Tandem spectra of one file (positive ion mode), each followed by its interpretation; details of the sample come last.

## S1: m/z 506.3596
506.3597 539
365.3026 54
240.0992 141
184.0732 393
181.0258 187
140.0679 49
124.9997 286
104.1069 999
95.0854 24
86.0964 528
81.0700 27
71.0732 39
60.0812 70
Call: C26H53NO6P+; most likely C26H52NO6P as [M+H]+. No structure assigned. Confidence 0.94. Observed at 6.6 min.
Peak assignments: 506.3597 precursor | 240.0992 C8H19NO5P+ | 184.0732 C5H15NO4P+ | 181.0258 C5H10O5P+ | 124.9997 C2H6O4P+ | 104.1069 C5H14NO+ | 86.0964 C5H12N+ | 60.0812 C3H10N+

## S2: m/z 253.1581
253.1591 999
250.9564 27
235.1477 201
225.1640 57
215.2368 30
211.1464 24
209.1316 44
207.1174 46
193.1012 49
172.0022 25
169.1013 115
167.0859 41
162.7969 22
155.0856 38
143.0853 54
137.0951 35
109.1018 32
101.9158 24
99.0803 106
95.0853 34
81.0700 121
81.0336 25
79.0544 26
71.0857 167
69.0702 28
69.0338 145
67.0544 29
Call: Ion formula C18H21O+; adduct and structure open. Confidence 0.97. Observed at 6.6 min.
Peak assignments: 253.1591 precursor | 235.1477 C18H19+ (H2O lost) | 225.1640 C17H21+ (CO lost) | 209.1316 C16H17+ (C2H4O lost) | 207.1174 C16H15+ (C2H6O lost) | 193.1012 C15H13+ (C3H8O lost) | 169.1013 C13H13+ (C5H8O lost) | 167.0859 C13H11+ (C5H10O lost) | 155.0856 C12H11+ (C6H10O lost) | 143.0853 C11H11+ | 137.0951 C9H13O+ | 109.1018 C8H13+ | 99.0803 C6H11O+ | 95.0853 C7H11+ | 81.0700 C6H9+ | 81.0336 C5H5O+ | 79.0544 C6H7+ | 71.0857 C5H11+ | 69.0702 C5H9+ | 69.0338 C4H5O+ | 67.0544 C5H7+

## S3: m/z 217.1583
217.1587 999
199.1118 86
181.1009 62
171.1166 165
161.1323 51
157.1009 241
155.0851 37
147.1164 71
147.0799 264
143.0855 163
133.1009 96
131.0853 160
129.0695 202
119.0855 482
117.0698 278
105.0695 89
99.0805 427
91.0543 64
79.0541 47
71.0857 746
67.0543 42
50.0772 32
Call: Ion formula C15H21O+; adduct and structure open. Confidence 1.00. Observed at 6.6 min.
Peak assignments: 217.1587 precursor | 171.1166 C13H15+ (C2H6O lost) | 161.1323 C12H17+ (C3H4O lost) | 157.1009 C12H13+ (C3H8O lost) | 155.0851 C12H11+ (C3H10O lost) | 147.1164 C11H15+ (C4H6O lost) | 147.0799 C10H11O+ (C5H10 lost) | 143.0855 C11H11+ (C4H10O lost) | 133.1009 C10H13+ (C5H8O lost) | 131.0853 C10H11+ (C5H10O lost) | 129.0695 C10H9+ (C5H12O lost) | 119.0855 C9H11+ (C6H10O lost) | 117.0698 C9H9+ | 105.0695 C8H9+ | 99.0805 C6H11O+ | 91.0543 C7H7+ | 79.0541 C6H7+ | 71.0857 C5H11+ | 67.0543 C5H7+

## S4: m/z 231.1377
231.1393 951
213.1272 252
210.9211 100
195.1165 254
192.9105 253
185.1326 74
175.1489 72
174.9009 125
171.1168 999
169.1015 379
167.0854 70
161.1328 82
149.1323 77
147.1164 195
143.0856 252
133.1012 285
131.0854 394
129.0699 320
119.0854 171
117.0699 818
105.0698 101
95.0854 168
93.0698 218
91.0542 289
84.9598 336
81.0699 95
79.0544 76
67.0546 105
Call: Ion formula C15H19O2+; adduct and structure open. Confidence 1.00. Observed at 6.7 min.
Peak assignments: 231.1393 precursor | 213.1272 C15H17O+ (H2O lost) | 195.1165 C15H15+ (2 H2O lost) | 185.1326 C14H17+ (CH2O2 lost) | 175.1489 C13H19+ (C2O2 lost) | 171.1168 C13H15+ (C2H4O2 lost) | 169.1015 C13H13+ (C2H6O2 lost) | 167.0854 C13H11+ (C2H8O2 lost) | 161.1328 C12H17+ (C3H2O2 lost) | 149.1323 C11H17+ (C4H2O2 lost) | 147.1164 C11H15+ (C4H4O2 lost) | 143.0856 C11H11+ (C4H8O2 lost) | 133.1012 C10H13+ (C5H6O2 lost) | 131.0854 C10H11+ | 129.0699 C10H9+ | 119.0854 C9H11+ | 117.0699 C9H9+ | 105.0698 C8H9+ | 95.0854 C7H11+ | 93.0698 C7H9+ | 91.0542 C7H7+ | 81.0699 C6H9+ | 79.0544 C6H7+ | 67.0546 C5H7+

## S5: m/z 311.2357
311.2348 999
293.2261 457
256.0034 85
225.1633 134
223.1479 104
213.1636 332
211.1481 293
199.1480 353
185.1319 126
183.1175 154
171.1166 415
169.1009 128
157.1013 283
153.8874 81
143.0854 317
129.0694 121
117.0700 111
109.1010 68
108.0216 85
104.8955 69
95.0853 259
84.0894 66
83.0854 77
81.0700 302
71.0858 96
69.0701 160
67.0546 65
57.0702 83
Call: Unassigned. Observed at 6.7 min.

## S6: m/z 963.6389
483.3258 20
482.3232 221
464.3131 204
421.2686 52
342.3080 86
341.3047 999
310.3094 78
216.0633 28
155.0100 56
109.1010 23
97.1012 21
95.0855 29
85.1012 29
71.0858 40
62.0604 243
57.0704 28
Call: Ion formula C46H97N2O14P2+; adduct and structure open. Confidence 0.96. Observed at 6.8 min.
Peak assignments: 482.3232 C23H49NO7P+ | 464.3131 C23H47NO6P+ | 421.2686 C23H37N2O5+ | 341.3047 C21H41O3+ | 310.3094 C20H40NO+ | 155.0100 C3H8O5P+ | 62.0604 C2H8NO+

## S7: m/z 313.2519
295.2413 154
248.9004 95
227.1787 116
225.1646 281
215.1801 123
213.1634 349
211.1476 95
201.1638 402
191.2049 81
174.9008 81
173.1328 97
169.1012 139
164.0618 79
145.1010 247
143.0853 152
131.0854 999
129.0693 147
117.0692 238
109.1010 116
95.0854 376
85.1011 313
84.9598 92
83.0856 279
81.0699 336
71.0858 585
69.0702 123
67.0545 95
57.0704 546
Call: Ion formula C22H33O+; adduct and structure open. Confidence 0.94. Observed at 7.1 min.
Peak assignments: 295.2413 C22H31+ (H2O lost) | 227.1787 C17H23+ (C5H10O lost) | 225.1646 C17H21+ (C5H12O lost) | 215.1801 C16H23+ (C6H10O lost) | 213.1634 C16H21+ | 211.1476 C16H19+ | 201.1638 C15H21+ | 173.1328 C13H17+ | 169.1012 C13H13+ | 145.1010 C11H13+ | 143.0853 C11H11+ | 131.0854 C10H11+ | 129.0693 C10H9+ | 117.0692 C9H9+ | 109.1010 C8H13+ | 95.0854 C7H11+ | 85.1011 C6H13+ | 83.0856 C6H11+ | 81.0699 C6H9+ | 71.0858 C5H11+ | 69.0702 C5H9+ | 67.0545 C5H7+ | 57.0704 C4H9+

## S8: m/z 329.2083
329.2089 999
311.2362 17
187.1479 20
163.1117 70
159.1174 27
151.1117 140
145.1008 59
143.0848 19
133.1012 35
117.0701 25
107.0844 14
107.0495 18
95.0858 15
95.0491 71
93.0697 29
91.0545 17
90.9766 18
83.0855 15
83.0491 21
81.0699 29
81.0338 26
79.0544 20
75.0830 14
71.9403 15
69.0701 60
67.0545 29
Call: Ion formula C19H30NaO3+; adduct and structure open. This ion alone may not settle the call. Confidence 0.96. Observed at 7.2 min.
Peak assignments: 329.2089 precursor | 187.1479 C14H19+ | 163.1117 C11H15O+ | 159.1174 C12H15+ | 151.1117 C10H15O+ | 145.1008 C11H13+ | 143.0848 C11H11+ | 133.1012 C10H13+ | 117.0701 C9H9+ | 107.0495 C7H7O+ | 95.0858 C7H11+ | 95.0491 C6H7O+ | 93.0697 C7H9+ | 91.0545 C7H7+ | 83.0855 C6H11+ | 83.0491 C5H7O+ | 81.0699 C6H9+ | 81.0338 C5H5O+ | 79.0544 C6H7+ | 69.0701 C5H9+ | 67.0545 C5H7+

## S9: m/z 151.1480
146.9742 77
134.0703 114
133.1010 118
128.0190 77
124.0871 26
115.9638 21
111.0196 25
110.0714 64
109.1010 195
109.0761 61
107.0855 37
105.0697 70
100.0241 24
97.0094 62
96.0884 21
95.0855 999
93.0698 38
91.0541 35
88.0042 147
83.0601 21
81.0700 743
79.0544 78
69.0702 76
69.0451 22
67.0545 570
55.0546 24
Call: Ion formula C11H19+; adduct and structure open. Confidence 0.99. Observed at 7.3 min.
Possible structures for C11H20O [M+H-H2O]+ (probability): CC=CC=CC(O)CCCCC (in silico): 4% | undeca-1,3-dien-5-ol, C=CC=CC(O)CCCCCC: 4% | something else: 92%
Peak assignments: 109.1010 C8H13+ (C3H6 lost) | 95.0855 C7H11+ (C4H8 lost) | 81.0700 C6H9+ (C5H10 lost) | 79.0544 C6H7+ (C5H12 lost) | 69.0702 C5H9+ (C6H10 lost) | 67.0545 C5H7+ (C6H12 lost)

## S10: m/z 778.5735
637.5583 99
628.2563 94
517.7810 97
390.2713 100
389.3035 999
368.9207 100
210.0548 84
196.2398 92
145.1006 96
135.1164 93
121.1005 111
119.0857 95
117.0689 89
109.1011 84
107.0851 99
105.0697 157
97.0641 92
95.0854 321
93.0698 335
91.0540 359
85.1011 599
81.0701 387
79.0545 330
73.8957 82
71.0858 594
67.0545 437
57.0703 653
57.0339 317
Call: Ion formula C45H81NO7P+; adduct and structure open. Confidence 0.92. Observed at 9.1 min.
Peak assignments: 389.3035 C25H41O3+ | 210.0548 C13H8NO2+ | 145.1006 C11H13+ | 135.1164 C10H15+ | 121.1005 C9H13+ | 119.0857 C9H11+ | 117.0689 C9H9+ | 109.1011 C8H13+ | 107.0851 C8H11+ | 105.0697 C8H9+ | 97.0641 C6H9O+ | 95.0854 C7H11+ | 93.0698 C7H9+ | 91.0540 C7H7+ | 85.1011 C6H13+ | 81.0701 C6H9+ | 79.0545 C6H7+ | 71.0858 C5H11+ | 67.0545 C5H7+ | 57.0703 C4H9+ | 57.0339 C3H5O+

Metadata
Species: Mus musculus
Mass spectrometer: Q Exactive
Preparation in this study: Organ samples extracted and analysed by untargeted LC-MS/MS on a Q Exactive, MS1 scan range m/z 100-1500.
Sample metadata: material: heart; sex: female
Title: ABX 3D Mouse Plates 22-28
Tags: 3DMouse
Accession: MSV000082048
